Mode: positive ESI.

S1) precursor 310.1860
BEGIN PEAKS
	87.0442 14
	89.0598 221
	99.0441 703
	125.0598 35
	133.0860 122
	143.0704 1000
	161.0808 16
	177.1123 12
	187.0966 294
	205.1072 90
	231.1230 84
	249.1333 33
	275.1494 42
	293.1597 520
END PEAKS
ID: C13H28NO7+; most likely C13H24O7 as [M+NH4]+. No structure assigned. RT 3.5 min.
Annotated peaks: m/z 293.1597 C13H25O7+ loss of NH3 | m/z 275.1494 C13H23O6+ loss of H2O + NH3 | m/z 231.1230 C11H19O5+ loss of C2H9NO2 | m/z 205.1072 C9H17O5+ loss of C4H11NO2 | m/z 143.0704 C7H11O3+ loss of C6H17NO4 | m/z 99.0441 C5H7O2+ | m/z 89.0598 C4H9O2+

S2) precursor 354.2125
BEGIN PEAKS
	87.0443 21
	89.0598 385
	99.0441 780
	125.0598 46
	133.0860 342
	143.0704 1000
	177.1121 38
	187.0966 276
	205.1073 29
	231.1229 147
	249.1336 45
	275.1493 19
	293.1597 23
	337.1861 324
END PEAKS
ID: C15H32NO8+; most likely C15H28O8 as [M+NH4]+. No structure assigned. RT 3.8 min.
Annotated peaks: m/z 337.1861 C15H29O8+ loss of NH3 | m/z 249.1336 C11H21O6+ loss of C4H11NO2 | m/z 187.0966 C9H15O4+ loss of C6H17NO4 | m/z 143.0704 C7H11O3+ | m/z 125.0598 C7H9O2+ | m/z 99.0441 C5H7O2+ | m/z 89.0598 C4H9O2+

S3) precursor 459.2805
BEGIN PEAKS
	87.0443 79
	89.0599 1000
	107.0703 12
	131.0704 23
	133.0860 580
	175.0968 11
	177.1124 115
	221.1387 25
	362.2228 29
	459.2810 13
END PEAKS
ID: The ion is C20H43O11+. Likely class: Organooxygen compounds. RT 4.1 min.
Annotated peaks: m/z 459.2810 C20H43O11+ (precursor) | m/z 177.1124 C8H17O4+ | m/z 89.0599 C4H9O2+ | m/z 87.0443 C4H7O2+

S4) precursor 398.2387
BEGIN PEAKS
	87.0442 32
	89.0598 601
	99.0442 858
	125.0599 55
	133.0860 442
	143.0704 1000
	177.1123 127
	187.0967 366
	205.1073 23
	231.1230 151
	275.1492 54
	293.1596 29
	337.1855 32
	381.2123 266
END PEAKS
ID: C17H36NO9+; most likely C17H32O9 as [M+NH4]+. No structure assigned. RT 4.1 min.
Annotated peaks: m/z 381.2123 C17H33O9+ loss of NH3 | m/z 187.0967 C9H15O4+ | m/z 177.1123 C8H17O4+ | m/z 143.0704 C7H11O3+ | m/z 125.0599 C7H9O2+ | m/z 99.0442 C5H7O2+ | m/z 89.0598 C4H9O2+
Possible structures for C17H32O9 [M+NH4]+ (probability): 0.18 C=CC(=O)OCCOCCOCCOCCOCCOCCOCCO | 0.82 not listed

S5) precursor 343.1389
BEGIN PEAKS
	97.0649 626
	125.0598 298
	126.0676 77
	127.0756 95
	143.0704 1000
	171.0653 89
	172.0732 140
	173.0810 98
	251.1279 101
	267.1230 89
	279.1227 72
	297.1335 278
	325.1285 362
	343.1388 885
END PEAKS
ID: The ion is C16H23O8+. RT 4.3 min.
Annotated peaks: m/z 343.1388 C16H23O8+ (precursor) | m/z 325.1285 C16H21O7+ loss of H2O | m/z 297.1335 C15H21O6+ loss of CH2O2 | m/z 279.1227 C15H19O5+ loss of CH2O2 + H2O | m/z 267.1230 C14H19O5+ loss of C2H4O3 | m/z 251.1279 C14H19O4+ loss of C2H4O4 | m/z 173.0810 C8H13O4+ loss of C8H10O4 | m/z 171.0653 C8H11O4+ loss of C8H12O4 | m/z 143.0704 C7H11O3+ | m/z 127.0756 C7H11O2+ | m/z 125.0598 C7H9O2+ | m/z 97.0649 C6H9O+

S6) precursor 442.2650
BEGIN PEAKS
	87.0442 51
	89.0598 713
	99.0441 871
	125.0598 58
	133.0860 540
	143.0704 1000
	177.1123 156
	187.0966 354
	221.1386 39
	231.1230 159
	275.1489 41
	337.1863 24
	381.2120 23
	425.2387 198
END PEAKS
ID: C19H40NO10+; most likely C19H36O10 as [M+NH4]+. No structure assigned. RT 4.4 min.
Annotated peaks: m/z 425.2387 C19H37O10+ loss of NH3 | m/z 231.1230 C11H19O5+ | m/z 187.0966 C9H15O4+ | m/z 177.1123 C8H17O4+ | m/z 143.0704 C7H11O3+ | m/z 125.0598 C7H9O2+ | m/z 99.0441 C5H7O2+ | m/z 89.0598 C4H9O2+ | m/z 87.0442 C4H7O2+

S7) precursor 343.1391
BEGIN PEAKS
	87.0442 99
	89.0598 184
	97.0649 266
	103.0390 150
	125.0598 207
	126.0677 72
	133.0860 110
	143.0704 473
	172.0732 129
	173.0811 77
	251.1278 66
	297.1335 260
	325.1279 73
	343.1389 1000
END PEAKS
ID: C16H23O8+; most likely C16H22O8 as [M+H]+. No structure assigned. Likely class: Carboxylic acids and derivatives. RT 4.9 min.
Annotated peaks: m/z 343.1389 C16H23O8+ (precursor) | m/z 325.1279 C16H21O7+ loss of H2O | m/z 297.1335 C15H21O6+ loss of CH2O2 | m/z 251.1278 C14H19O4+ loss of C2H4O4 | m/z 173.0811 C8H13O4+ loss of C8H10O4 | m/z 143.0704 C7H11O3+ | m/z 125.0598 C7H9O2+ | m/z 103.0390 C4H7O3+ | m/z 97.0649 C6H9O+ | m/z 89.0598 C4H9O2+ | m/z 87.0442 C4H7O2+

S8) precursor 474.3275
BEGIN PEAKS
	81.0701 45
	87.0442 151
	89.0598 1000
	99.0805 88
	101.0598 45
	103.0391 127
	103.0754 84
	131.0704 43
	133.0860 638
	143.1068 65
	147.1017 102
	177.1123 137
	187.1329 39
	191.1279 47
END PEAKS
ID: Level 3: related to the [M+NH4]+ ion of undecaethylene glycol, OCCOCCOCCOCCOCCOCCOCCOCCOCCOCCOCCO, with -CH2O2 (-46.0055 Da). That gives C21H44O10 ([M+NH4]+). The formula is firmer than the structure. RT 5.1 min.
Annotated peaks: m/z 177.1123 C8H17O4+ | m/z 131.0704 C6H11O3+ | m/z 89.0598 C4H9O2+ | m/z 87.0442 C4H7O2+

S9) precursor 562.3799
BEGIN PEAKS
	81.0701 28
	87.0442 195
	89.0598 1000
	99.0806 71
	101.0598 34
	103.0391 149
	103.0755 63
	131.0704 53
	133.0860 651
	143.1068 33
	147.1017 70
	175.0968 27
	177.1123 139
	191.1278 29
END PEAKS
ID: C25H56NO12+; most likely C25H52O12 as [M+NH4]+. No structure assigned. Likely class: Organooxygen compounds. RT 5.4 min.
Annotated peaks: m/z 177.1123 C8H17O4+ | m/z 147.1017 C7H15O3+ | m/z 131.0704 C6H11O3+ | m/z 103.0755 C5H11O2+ | m/z 103.0391 C4H7O3+ | m/z 99.0806 C6H11O+ | m/z 89.0598 C4H9O2+ | m/z 87.0442 C4H7O2+
Possible structures for C25H52O12 [M+NH4]+ (probability): 0.06 CC(C)OCCOCCOCCOCCOCCOCCOCCOCCOCCOCCOCCO | 0.05 CCOCCOCCOCCOCCOCCOCCOCCOCCOCCOCCOCCOC | 0.04 CC(COCCOCCOCCOCCOCCO)OCC(C)OCC(C)OCCOCCOCCO (in silico) | 0.85 not listed

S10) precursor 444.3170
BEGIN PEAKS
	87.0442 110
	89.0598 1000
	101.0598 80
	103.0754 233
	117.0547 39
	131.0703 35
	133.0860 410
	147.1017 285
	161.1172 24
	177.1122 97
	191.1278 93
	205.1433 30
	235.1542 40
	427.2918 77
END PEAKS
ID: C20H46NO9+; most likely C20H42O9 as [M+NH4]+. No structure assigned. Likely class: Organooxygen compounds. RT 5.5 min.
Annotated peaks: m/z 427.2918 C20H43O9+ loss of NH3 | m/z 235.1542 C11H23O5+ | m/z 191.1278 C9H19O4+ | m/z 177.1122 C8H17O4+ | m/z 147.1017 C7H15O3+ | m/z 103.0754 C5H11O2+ | m/z 101.0598 C5H9O2+ | m/z 89.0598 C4H9O2+ | m/z 87.0442 C4H7O2+

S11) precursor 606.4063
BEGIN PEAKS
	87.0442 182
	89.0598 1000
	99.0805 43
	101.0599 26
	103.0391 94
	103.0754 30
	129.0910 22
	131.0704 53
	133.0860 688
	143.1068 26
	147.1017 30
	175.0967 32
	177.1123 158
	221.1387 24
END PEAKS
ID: C27H60NO13+; most likely C27H56O13 as [M+NH4]+. No structure assigned. Likely class: Organooxygen compounds. RT 5.6 min.
Annotated peaks: m/z 177.1123 C8H17O4+ | m/z 131.0704 C6H11O3+ | m/z 103.0391 C4H7O3+ | m/z 99.0805 C6H11O+ | m/z 89.0598 C4H9O2+ | m/z 87.0442 C4H7O2+

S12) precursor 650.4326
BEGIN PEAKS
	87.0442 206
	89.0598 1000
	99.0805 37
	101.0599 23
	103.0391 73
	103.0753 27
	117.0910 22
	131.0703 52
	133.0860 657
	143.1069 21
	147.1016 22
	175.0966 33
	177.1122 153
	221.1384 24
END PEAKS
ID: C29H64NO14+; most likely C29H60O14 as [M+NH4]+. No structure assigned. Likely class: Organooxygen compounds. RT 5.7 min.
Annotated peaks: m/z 177.1122 C8H17O4+ | m/z 131.0703 C6H11O3+ | m/z 103.0391 C4H7O3+ | m/z 89.0598 C4H9O2+ | m/z 87.0442 C4H7O2+

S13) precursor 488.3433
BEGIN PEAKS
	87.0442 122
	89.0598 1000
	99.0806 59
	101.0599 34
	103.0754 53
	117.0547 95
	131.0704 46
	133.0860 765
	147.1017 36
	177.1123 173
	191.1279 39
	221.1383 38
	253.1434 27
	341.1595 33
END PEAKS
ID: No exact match. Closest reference: undecaethylene glycol, OCCOCCOCCOCCOCCOCCOCCOCCOCCOCCOCCO ([M+NH4]+ 520.3328), shifted by -31.9898 (-O2). Likely C22H46O10, observed as [M+NH4]+. Most simply two oxygens fewer, position undetermined. The formula is firmer than the structure. RT 5.7 min.
Annotated peaks: m/z 221.1383 C10H21O5+ | m/z 177.1123 C8H17O4+ | m/z 131.0704 C6H11O3+ | m/z 99.0806 C6H11O+ | m/z 89.0598 C4H9O2+ | m/z 87.0442 C4H7O2+

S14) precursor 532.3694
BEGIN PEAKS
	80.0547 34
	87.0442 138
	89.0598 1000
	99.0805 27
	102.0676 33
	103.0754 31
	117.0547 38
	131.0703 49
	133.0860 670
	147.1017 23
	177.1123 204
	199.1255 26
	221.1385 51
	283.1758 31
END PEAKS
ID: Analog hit: dodecaethylene glycol | OCCOCCOCCOCCOCCOCCOCCOCCOCCOCCOCCOCCO | [M+NH4]+ | delta -31.9898 | -O2. Ion C24H54NO11+, neutral C24H50O11. Likely change: two oxygens fewer. The link is tentative. RT 5.9 min.
Annotated peaks: m/z 221.1385 C10H21O5+ | m/z 177.1123 C8H17O4+ | m/z 131.0703 C6H11O3+ | m/z 99.0805 C6H11O+ | m/z 89.0598 C4H9O2+ | m/z 87.0442 C4H7O2+

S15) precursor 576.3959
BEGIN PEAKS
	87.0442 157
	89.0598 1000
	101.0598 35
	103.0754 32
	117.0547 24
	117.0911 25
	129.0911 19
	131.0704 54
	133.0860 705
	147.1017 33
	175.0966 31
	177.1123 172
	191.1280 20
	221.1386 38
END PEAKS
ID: C26H58NO12+; most likely C26H54O12 as [M+NH4]+. No structure assigned. Likely class: Organooxygen compounds. RT 6.0 min.
Annotated peaks: m/z 177.1123 C8H17O4+ | m/z 131.0704 C6H11O3+ | m/z 89.0598 C4H9O2+ | m/z 87.0442 C4H7O2+
Possible structures for C26H54O12 [M+NH4]+ (probability): 0.21 COCCOCCOCCOCCOCCOCCOCCOCCOCCOCCOCCOC(C)C | 0.09 CCCOCCOCCOCCOCCOCCOCCOCCOCCOCCOCCOCCOC | 0.04 CCCOCCOCCOCCOCC(COCCOCCOCCOC)OCCOCCOCCOC | 0.66 not listed

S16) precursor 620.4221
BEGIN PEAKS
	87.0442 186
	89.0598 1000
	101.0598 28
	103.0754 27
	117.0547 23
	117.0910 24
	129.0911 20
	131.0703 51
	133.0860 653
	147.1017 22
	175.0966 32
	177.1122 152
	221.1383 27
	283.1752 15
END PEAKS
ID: C28H62NO13+; most likely C28H58O13 as [M+NH4]+. No structure assigned. Likely class: Organooxygen compounds. RT 6.1 min.
Annotated peaks: m/z 177.1122 C8H17O4+ | m/z 131.0703 C6H11O3+ | m/z 89.0598 C4H9O2+ | m/z 87.0442 C4H7O2+

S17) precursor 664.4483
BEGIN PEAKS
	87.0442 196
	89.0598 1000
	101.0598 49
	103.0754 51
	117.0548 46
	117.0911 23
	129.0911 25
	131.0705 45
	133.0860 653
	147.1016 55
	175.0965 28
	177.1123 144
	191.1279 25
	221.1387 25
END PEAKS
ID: C30H66NO14+; most likely C30H62O14 as [M+NH4]+. No structure assigned. RT 6.1 min.
Annotated peaks: m/z 177.1123 C8H17O4+ | m/z 147.1016 C7H15O3+ | m/z 131.0705 C6H11O3+ | m/z 117.0548 C5H9O3+ | m/z 103.0754 C5H11O2+ | m/z 101.0598 C5H9O2+ | m/z 89.0598 C4H9O2+ | m/z 87.0442 C4H7O2+

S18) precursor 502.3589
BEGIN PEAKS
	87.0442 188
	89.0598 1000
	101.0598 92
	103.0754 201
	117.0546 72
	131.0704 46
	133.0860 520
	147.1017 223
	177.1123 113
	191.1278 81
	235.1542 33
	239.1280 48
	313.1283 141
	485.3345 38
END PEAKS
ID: C23H52NO10+; most likely C23H48O10 as [M+NH4]+. No structure assigned. Likely class: Organooxygen compounds. RT 6.1 min.
Annotated peaks: m/z 239.1280 C13H19O4+ | m/z 191.1278 C9H19O4+ | m/z 177.1123 C8H17O4+ | m/z 147.1017 C7H15O3+ | m/z 131.0704 C6H11O3+ | m/z 117.0546 C5H9O3+ | m/z 103.0754 C5H11O2+ | m/z 101.0598 C5H9O2+ | m/z 89.0598 C4H9O2+ | m/z 87.0442 C4H7O2+

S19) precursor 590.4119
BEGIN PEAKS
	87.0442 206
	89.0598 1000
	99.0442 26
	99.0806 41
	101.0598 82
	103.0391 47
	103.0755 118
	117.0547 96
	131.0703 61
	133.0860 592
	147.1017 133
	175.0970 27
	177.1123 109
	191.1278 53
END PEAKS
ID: C27H60NO12+; most likely C27H56O12 as [M+NH4]+. No structure assigned. Likely class: Organooxygen compounds. RT 6.4 min.
Annotated peaks: m/z 191.1278 C9H19O4+ | m/z 177.1123 C8H17O4+ | m/z 147.1017 C7H15O3+ | m/z 131.0703 C6H11O3+ | m/z 117.0547 C5H9O3+ | m/z 103.0755 C5H11O2+ | m/z 103.0391 C4H7O3+ | m/z 101.0598 C5H9O2+ | m/z 99.0806 C6H11O+ | m/z 89.0598 C4H9O2+ | m/z 87.0442 C4H7O2+

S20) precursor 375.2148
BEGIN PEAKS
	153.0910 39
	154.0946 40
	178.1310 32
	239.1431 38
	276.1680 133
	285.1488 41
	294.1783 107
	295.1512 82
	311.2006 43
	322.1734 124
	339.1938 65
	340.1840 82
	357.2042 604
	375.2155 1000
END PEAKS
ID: The ion is C20H32NaO5+. RT 6.4 min.
Annotated peaks: m/z 375.2155 C20H32NaO5+ (precursor) | m/z 357.2042 C20H30NaO4+ loss of H2O | m/z 295.1512 C14H24NaO5+ loss of C6H8 | m/z 239.1431 C17H19O+ loss of C3H13NaO4 | m/z 153.0910 C9H13O2+

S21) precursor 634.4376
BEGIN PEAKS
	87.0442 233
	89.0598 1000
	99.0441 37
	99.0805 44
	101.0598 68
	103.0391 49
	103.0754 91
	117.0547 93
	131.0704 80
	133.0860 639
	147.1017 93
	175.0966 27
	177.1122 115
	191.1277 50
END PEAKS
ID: C29H64NO13+; most likely C29H60O13 as [M+NH4]+. No structure assigned. Likely class: Organooxygen compounds. RT 6.4 min.
Annotated peaks: m/z 191.1277 C9H19O4+ | m/z 177.1122 C8H17O4+ | m/z 147.1017 C7H15O3+ | m/z 131.0704 C6H11O3+ | m/z 117.0547 C5H9O3+ | m/z 103.0754 C5H11O2+ | m/z 103.0391 C4H7O3+ | m/z 101.0598 C5H9O2+ | m/z 99.0805 C6H11O+ | m/z 89.0598 C4H9O2+ | m/z 87.0442 C4H7O2+

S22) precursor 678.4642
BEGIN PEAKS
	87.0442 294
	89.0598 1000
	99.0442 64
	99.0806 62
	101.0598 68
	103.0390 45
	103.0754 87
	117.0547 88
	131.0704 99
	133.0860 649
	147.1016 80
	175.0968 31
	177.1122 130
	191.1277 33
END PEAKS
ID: C31H68NO14+; most likely C31H64O14 as [M+NH4]+. No structure assigned. Likely class: Organooxygen compounds. RT 6.5 min.
Annotated peaks: m/z 177.1122 C8H17O4+ | m/z 147.1016 C7H15O3+ | m/z 131.0704 C6H11O3+ | m/z 117.0547 C5H9O3+ | m/z 103.0754 C5H11O2+ | m/z 103.0390 C4H7O3+ | m/z 101.0598 C5H9O2+ | m/z 99.0806 C6H11O+ | m/z 99.0442 C5H7O2+ | m/z 89.0598 C4H9O2+ | m/z 87.0442 C4H7O2+

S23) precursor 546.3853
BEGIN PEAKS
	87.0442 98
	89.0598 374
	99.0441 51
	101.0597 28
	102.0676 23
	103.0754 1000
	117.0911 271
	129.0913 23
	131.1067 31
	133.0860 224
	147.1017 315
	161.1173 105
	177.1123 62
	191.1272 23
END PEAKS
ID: C25H56NO11+; most likely C25H52O11 as [M+NH4]+. No structure assigned. Likely class: Organooxygen compounds. RT 6.6 min.
Annotated peaks: m/z 177.1123 C8H17O4+ | m/z 161.1173 C8H17O3+ | m/z 147.1017 C7H15O3+ | m/z 117.0911 C6H13O2+ | m/z 103.0754 C5H11O2+ | m/z 99.0441 C5H7O2+ | m/z 89.0598 C4H9O2+ | m/z 87.0442 C4H7O2+
Possible structures for C25H52O11 [M+NH4]+ (probability): 0.07 CCCOCCOCCOCCOCCOCCOCCOCCOCCOCCOCCOCC | 0.05 CCCCOCCOCCOCCOCCOCCOCCOCCOCCOCCOCCOC | 0.88 not listed

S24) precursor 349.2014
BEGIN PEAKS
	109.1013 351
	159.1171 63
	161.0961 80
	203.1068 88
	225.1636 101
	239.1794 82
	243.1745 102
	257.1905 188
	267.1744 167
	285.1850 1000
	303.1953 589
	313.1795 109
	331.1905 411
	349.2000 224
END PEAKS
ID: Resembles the [M+H]+ spectrum of a known compound (C=CC1(C)CC(O)C2(CCC3C(C)(C(=O)O)CCCC3(C)C2=O)C1, m/z 335.2217); the precursor differs by +O -H2. That gives C20H28O5 ([M+H]+). The scaffold is a hypothesis. RT 6.6 min.
Annotated peaks: m/z 349.2000 C20H29O5+ (precursor) | m/z 331.1905 C20H27O4+ loss of H2O | m/z 313.1795 C20H25O3+ loss of 2 H2O | m/z 303.1953 C19H27O3+ loss of CH2O2 | m/z 285.1850 C19H25O2+ loss of CH2O2 + H2O | m/z 267.1744 C19H23O+ loss of CH6O4 | m/z 257.1905 C18H25O+ loss of C2H4O4 | m/z 243.1745 C17H23O+ loss of C3H6O4 | m/z 161.0961 C11H13O+ loss of C9H16O4 | m/z 159.1171 C12H15+ loss of C8H14O5 | m/z 109.1013 C8H13+

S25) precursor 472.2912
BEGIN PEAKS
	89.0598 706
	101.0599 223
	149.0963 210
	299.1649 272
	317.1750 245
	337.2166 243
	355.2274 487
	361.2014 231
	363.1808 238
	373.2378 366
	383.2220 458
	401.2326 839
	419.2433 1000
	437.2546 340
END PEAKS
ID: C24H42NO8+; most likely C24H38O8 as [M+NH4]+. No structure assigned. RT 6.7 min.
Annotated peaks: m/z 437.2546 C24H37O7+ loss of H2O + NH3 | m/z 419.2433 C24H35O6+ loss of 2 H2O + NH3 | m/z 401.2326 C24H33O5+ loss of H9NO3 | m/z 383.2220 C24H31O4+ loss of H11NO4 | m/z 373.2378 C23H33O4+ loss of CH9NO4 | m/z 361.2014 C21H29O5+ loss of C3H13NO3 | m/z 355.2274 C23H31O3+ loss of CH11NO5 | m/z 337.2166 C23H29O2+ loss of CH13NO6 | m/z 149.0963 C10H13O+ | m/z 101.0599 C5H9O2+ | m/z 89.0598 C4H9O2+

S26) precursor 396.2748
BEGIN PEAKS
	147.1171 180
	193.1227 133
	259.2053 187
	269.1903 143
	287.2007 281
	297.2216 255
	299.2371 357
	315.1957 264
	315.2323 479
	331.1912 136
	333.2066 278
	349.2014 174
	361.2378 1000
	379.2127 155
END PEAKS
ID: C22H38NO5+; most likely C22H34O5 as [M+NH4]+. No structure assigned. RT 6.8 min.
Annotated peaks: m/z 361.2378 C22H33O4+ loss of H2O + NH3 | m/z 333.2066 C20H29O4+ loss of C2H9NO | m/z 315.2323 C21H31O2+ loss of CH7NO3 | m/z 315.1957 C20H27O3+ loss of C2H11NO2 | m/z 299.2371 C21H31O+ loss of CH7NO4 | m/z 297.2216 C21H29O+ loss of CH9NO4 | m/z 287.2007 C19H27O2+ loss of C3H11NO3 | m/z 269.1903 C19H25O+ loss of C3H13NO4 | m/z 259.2053 C18H27O+ loss of C4H11NO4 | m/z 193.1227 C12H17O2+ | m/z 147.1171 C11H15+

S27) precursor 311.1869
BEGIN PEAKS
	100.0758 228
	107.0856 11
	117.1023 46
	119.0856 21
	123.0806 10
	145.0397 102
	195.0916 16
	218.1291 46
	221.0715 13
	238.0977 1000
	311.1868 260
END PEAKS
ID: C18H23N4O+; most likely C18H22N4O as [M+H]+. No structure assigned. RT 6.9 min.
Annotated peaks: m/z 311.1868 C18H23N4O+ (precursor) | m/z 238.0977 C14H12N3O+ loss of C4H11N | m/z 218.1291 C12H16N3O+ loss of C6H7N | m/z 145.0397 C8H5N2O+ loss of C10H18N2 | m/z 117.1023 C5H13N2O+ loss of C13H10N2 | m/z 100.0758 C5H10NO+
Possible structures for C18H22N4O [M+H]+ (probability): 0.15 CCN(CC)C(=O)NC(=Nc1ccccc1)Nc1ccccc1 (in silico) | 0.85 not listed

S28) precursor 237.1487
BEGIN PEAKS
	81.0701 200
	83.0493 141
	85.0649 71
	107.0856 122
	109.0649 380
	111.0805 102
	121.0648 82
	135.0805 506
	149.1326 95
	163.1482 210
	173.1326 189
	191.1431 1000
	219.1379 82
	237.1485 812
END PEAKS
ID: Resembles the [M+H]+ spectrum of Rupestonic acid (C=C(C(=O)O)C1CCC(C)C2CC(=O)C(C)=C2C1, m/z 249.1485); the precursor differs by -C. Ion C14H21O3+, neutral C14H20O3. The scaffold is a hypothesis. RT 7.3 min.
Annotated peaks: m/z 237.1485 C14H21O3+ (precursor) | m/z 219.1379 C14H19O2+ loss of H2O | m/z 191.1431 C13H19O+ loss of CH2O2 | m/z 173.1326 C13H17+ loss of CH2O2 + H2O | m/z 163.1482 C12H19+ loss of C2H2O3 | m/z 149.1326 C11H17+ loss of C3H4O3 | m/z 135.0805 C9H11O+ loss of C5H10O2 | m/z 121.0648 C8H9O+ loss of C6H12O2 | m/z 111.0805 C7H11O+ loss of C7H10O2 | m/z 109.0649 C7H9O+ loss of C7H12O2 | m/z 107.0856 C8H11+ loss of C6H10O3 | m/z 85.0649 C5H9O+ loss of C9H12O2 | m/z 83.0493 C5H7O+ loss of C9H14O2 | m/z 81.0701 C6H9+ loss of C8H12O3

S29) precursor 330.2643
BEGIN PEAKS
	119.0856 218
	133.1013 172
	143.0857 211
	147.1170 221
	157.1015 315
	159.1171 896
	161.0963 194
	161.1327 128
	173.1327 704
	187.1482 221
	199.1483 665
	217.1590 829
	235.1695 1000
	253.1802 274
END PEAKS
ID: Level 3: related to the [M+NH4]+ ion of 12-Hydroxy-6-epi-albrassitriol, CC1(C)CCCC2(C)C1C(O)C=C(CO)C2(O)CO, with +C3H6 (+42.0470 Da). Formula C18H32O4, [M+NH4]+. The link is tentative. RT 7.5 min.
Annotated peaks: m/z 235.1695 C15H23O2+ loss of C3H13NO2 | m/z 217.1590 C15H21O+ loss of C3H15NO3 | m/z 199.1483 C15H19+ loss of C3H17NO4 | m/z 173.1327 C13H17+ loss of C5H19NO4 | m/z 161.1327 C12H17+ loss of C6H19NO4 | m/z 161.0963 C11H13O+ loss of C7H23NO3 | m/z 159.1171 C12H15+ loss of C6H21NO4 | m/z 157.1015 C12H13+ loss of C6H23NO4 | m/z 147.1170 C11H15+ loss of C7H21NO4 | m/z 143.0857 C11H11+ loss of C7H25NO4 | m/z 119.0856 C9H11+

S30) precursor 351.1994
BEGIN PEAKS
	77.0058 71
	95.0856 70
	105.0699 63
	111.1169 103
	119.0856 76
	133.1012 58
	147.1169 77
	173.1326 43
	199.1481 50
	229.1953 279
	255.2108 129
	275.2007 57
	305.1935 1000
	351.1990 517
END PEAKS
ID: Tentative composition C20H31O3S+. RT 7.7 min.
Annotated peaks: m/z 351.1990 C20H31O3S+ (precursor) | m/z 305.1935 C19H29OS+ loss of CH2O2 | m/z 275.2007 C18H27O2+ loss of C2H4OS | m/z 255.2108 C19H27+ loss of CH4O3S | m/z 229.1953 C17H25+ loss of C3H6O3S | m/z 199.1481 C15H19+ loss of C5H12O3S | m/z 173.1326 C13H17+ loss of C7H14O3S | m/z 147.1169 C11H15+ | m/z 119.0856 C9H11+ | m/z 111.1169 C8H15+ | m/z 105.0699 C8H9+ | m/z 95.0856 C7H11+ | m/z 77.0058 C2H5OS+

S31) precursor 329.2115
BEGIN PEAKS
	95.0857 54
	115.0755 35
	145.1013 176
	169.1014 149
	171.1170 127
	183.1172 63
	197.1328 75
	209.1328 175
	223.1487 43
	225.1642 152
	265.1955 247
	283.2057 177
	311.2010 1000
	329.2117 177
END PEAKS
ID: The ion is C21H29O3+. Likely class: Prenol lipids. RT 7.8 min.
Annotated peaks: m/z 329.2117 C21H29O3+ (precursor) | m/z 311.2010 C21H27O2+ loss of H2O | m/z 283.2057 C20H27O+ loss of CH2O2 | m/z 265.1955 C20H25+ loss of CH2O2 + H2O | m/z 225.1642 C17H21+ loss of C4H8O3 | m/z 223.1487 C17H19+ loss of C4H10O3 | m/z 209.1328 C16H17+ loss of C5H12O3 | m/z 197.1328 C15H17+ loss of C6H12O3 | m/z 183.1172 C14H15+ loss of C7H14O3 | m/z 171.1170 C13H15+ loss of C8H14O3 | m/z 169.1014 C13H13+ loss of C8H16O3 | m/z 145.1013 C11H13+ loss of C10H16O3 | m/z 95.0857 C7H11+

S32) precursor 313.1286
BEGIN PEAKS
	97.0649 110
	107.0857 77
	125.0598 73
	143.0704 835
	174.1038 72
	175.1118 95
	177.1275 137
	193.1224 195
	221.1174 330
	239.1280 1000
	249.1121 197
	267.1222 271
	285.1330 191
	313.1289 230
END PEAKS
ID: The ion is C15H21O7+. RT 7.8 min.
Annotated peaks: m/z 313.1289 C15H21O7+ (precursor) | m/z 285.1330 C14H21O6+ loss of CO | m/z 267.1222 C14H19O5+ loss of CH2O2 | m/z 249.1121 C14H17O4+ loss of CH2O2 + H2O | m/z 239.1280 C13H19O4+ loss of C2H2O3 | m/z 221.1174 C13H17O3+ loss of C2H4O4 | m/z 193.1224 C12H17O2+ loss of C3H4O5 | m/z 177.1275 C12H17O+ loss of C3H4O6 | m/z 175.1118 C12H15O+ loss of C3H6O6 | m/z 143.0704 C7H11O3+ loss of C8H10O4 | m/z 125.0598 C7H9O2+ loss of C8H12O5 | m/z 107.0857 C8H11+ | m/z 97.0649 C6H9O+

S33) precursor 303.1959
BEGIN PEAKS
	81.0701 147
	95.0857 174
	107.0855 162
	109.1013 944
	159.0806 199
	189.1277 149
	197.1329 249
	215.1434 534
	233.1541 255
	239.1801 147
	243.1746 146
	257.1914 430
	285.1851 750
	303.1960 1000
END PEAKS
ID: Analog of 3,8,12,16-tetramethyl-7,18-dioxatricyclo[13.3.0.06,8]octadeca-2,11,15-trien-17-one (CC1=CCCC2(C)OC2CCC(C)=CC2OC(=O)C(C)=C2CC1); mass difference -14.0157, -CH2. Ion C19H27O3+, neutral C19H26O3. The link is tentative. RT 7.9 min.
Annotated peaks: m/z 303.1960 C19H27O3+ (precursor) | m/z 285.1851 C19H25O2+ loss of H2O | m/z 243.1746 C17H23O+ loss of C2H4O2 | m/z 239.1801 C18H23+ loss of CH2O2 + H2O | m/z 197.1329 C15H17+ loss of C4H10O3 | m/z 189.1277 C13H17O+ loss of C6H10O2 | m/z 159.0806 C11H11O+ loss of C8H16O2 | m/z 109.1013 C8H13+ loss of C11H14O3 | m/z 107.0855 C8H11+ loss of C11H16O3 | m/z 95.0857 C7H11+ | m/z 81.0701 C6H9+

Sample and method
Source given for the study: environmental samples
Acquired on: Q Exactive
Study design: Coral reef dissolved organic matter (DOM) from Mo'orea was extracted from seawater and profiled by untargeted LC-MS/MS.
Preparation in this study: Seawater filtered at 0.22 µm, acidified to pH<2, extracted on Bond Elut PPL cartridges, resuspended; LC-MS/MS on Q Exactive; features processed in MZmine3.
Setting: coral reef, Mo'orea
Method: Q Exactive LC-MS/MS, PPL extract
Material: seawater DOM (PPL extract)
Project: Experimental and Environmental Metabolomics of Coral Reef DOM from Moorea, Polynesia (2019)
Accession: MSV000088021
